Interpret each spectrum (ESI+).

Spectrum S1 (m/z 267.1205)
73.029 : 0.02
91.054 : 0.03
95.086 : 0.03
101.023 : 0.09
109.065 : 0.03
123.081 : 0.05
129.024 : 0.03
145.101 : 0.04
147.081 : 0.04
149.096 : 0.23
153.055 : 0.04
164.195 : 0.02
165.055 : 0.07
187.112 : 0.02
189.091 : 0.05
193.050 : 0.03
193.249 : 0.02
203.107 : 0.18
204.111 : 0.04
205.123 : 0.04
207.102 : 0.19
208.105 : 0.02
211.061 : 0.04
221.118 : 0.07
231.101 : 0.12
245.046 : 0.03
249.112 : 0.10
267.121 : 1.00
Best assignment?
Ion C12H20NaO5+, likely [M+Na]+ of C12H20O5; structure open. Another ion of the same compound would help confirm this. (p = 0.92). Observed at 3.2 min.
Peak assignments: 73.029 C3H5O2+; 91.054 C7H7+; 95.086 C7H11+; 101.023 C4H5O3+; 109.065 C7H9O+; 123.081 C8H11O+; 145.101 C11H13+; 147.081 C10H11O+; 149.096 C10H13O+; 153.055 C8H9O3+; 165.055 C9H9O3+; 189.091 C12H13O2+; 207.102 C12H15O3+; 267.121 precursor

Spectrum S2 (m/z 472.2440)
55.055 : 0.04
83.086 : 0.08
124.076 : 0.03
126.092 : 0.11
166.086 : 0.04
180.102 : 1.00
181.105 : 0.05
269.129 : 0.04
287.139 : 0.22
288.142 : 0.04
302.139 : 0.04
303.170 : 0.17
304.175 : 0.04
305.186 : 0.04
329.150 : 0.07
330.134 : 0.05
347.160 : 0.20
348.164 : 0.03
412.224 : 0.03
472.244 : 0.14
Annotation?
The ion is C25H34N3O6+. (p = 0.95). Observed at 3.4 min.
Peak assignments: 83.086 C6H11+; 126.092 C7H12NO+; 180.102 C10H14NO2+; 269.129 C16H17N2O2+; 287.139 C16H19N2O3+; 303.170 C17H23N2O3+; 329.150 C18H21N2O4+; 330.134 C18H20NO5+; 347.160 C18H23N2O5+; 472.244 precursor

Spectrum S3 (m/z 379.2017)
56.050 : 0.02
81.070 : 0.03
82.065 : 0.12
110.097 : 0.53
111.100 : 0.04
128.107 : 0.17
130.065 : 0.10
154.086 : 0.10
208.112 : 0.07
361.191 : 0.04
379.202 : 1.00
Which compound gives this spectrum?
Ion C23H27N2O3+, likely [M+H]+ of C23H26N2O3; structure open. (p = 1.00). Observed at 3.3 min.
Candidates for C23H26N2O3 [M+H]+, with the chance of each: 4R-Hydroxy solifenacin, O=C(OC1CN2CCC1CC2)N1CC(O)c2ccccc2C1c1ccccc1: 44%; O=C(OC1CC2CCN1CC2)N1CC(O)c2ccccc2C1c1ccccc1: 7%; O=C(OC1CN2CCC1CC2)N1CCc2ccccc2C1(O)c1ccccc1: 6%; not listed: 43%
Peak assignments: 81.070 C6H9+; 82.065 C5H8N+; 110.097 C7H12N+; 128.107 C7H14NO+; 130.065 C9H8N+; 154.086 C8H12NO2+; 208.112 C15H14N+; 361.191 C23H25N2O2+; 379.202 precursor

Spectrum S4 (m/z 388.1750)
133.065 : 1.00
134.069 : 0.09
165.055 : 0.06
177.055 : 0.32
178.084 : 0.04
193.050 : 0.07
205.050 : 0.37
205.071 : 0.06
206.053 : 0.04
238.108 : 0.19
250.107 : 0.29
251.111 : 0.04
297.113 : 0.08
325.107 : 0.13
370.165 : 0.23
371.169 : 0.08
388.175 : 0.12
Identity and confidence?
Tentative composition C21H26NO6+. (p = 0.79). Observed at 3.3 min.
Peak assignments: 133.065 C9H9O+; 165.055 C9H9O3+; 177.055 C10H9O3+; 193.050 C10H9O4+; 205.050 C11H9O4+; 205.071 C8H13O6+; 238.108 C12H16NO4+; 250.107 C13H16NO4+; 297.113 C18H17O4+; 325.107 C19H17O5+; 370.165 C21H24NO5+; 388.175 precursor

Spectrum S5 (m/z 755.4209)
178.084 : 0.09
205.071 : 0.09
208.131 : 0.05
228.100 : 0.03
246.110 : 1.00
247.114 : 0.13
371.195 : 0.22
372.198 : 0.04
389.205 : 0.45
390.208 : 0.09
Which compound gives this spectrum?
No confident match or formula. Observed at 3.3 min.

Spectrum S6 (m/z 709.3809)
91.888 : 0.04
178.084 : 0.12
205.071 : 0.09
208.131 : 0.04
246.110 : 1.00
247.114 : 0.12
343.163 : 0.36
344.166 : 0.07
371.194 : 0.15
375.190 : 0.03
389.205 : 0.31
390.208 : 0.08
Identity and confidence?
Unknown. Observed at 3.3 min.

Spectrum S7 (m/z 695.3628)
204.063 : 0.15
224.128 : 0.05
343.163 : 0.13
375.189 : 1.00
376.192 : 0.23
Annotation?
No annotation. Observed at 3.3 min.

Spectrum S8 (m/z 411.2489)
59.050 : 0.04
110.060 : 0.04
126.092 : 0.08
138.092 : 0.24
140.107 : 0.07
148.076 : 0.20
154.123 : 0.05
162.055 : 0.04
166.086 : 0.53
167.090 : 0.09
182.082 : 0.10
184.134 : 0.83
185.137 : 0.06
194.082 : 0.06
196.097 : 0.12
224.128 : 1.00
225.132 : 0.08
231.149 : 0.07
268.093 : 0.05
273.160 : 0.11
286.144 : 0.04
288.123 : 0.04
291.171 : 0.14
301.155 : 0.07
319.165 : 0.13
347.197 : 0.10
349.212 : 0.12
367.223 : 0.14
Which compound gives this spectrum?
Tentative composition C21H35N2O6+. Another ion of the same compound would help confirm this. (p = 0.78). Observed at 3.4 min.
Peak assignments: 59.050 C3H7O+; 110.060 C6H8NO+; 126.092 C7H12NO+; 138.092 C8H12NO+; 140.107 C8H14NO+; 148.076 C9H10NO+; 154.123 C9H16NO+; 162.055 C9H8NO2+; 166.086 C9H12NO2+; 182.082 C9H12NO3+; 184.134 C10H18NO2+; 194.082 C10H12NO3+; 196.097 C10H14NO3+; 224.128 C12H18NO3+; 231.149 C14H19N2O+; 291.171 C16H23N2O3+; 347.197 C19H27N2O4+; 349.212 C19H29N2O4+; 367.223 C19H31N2O5+
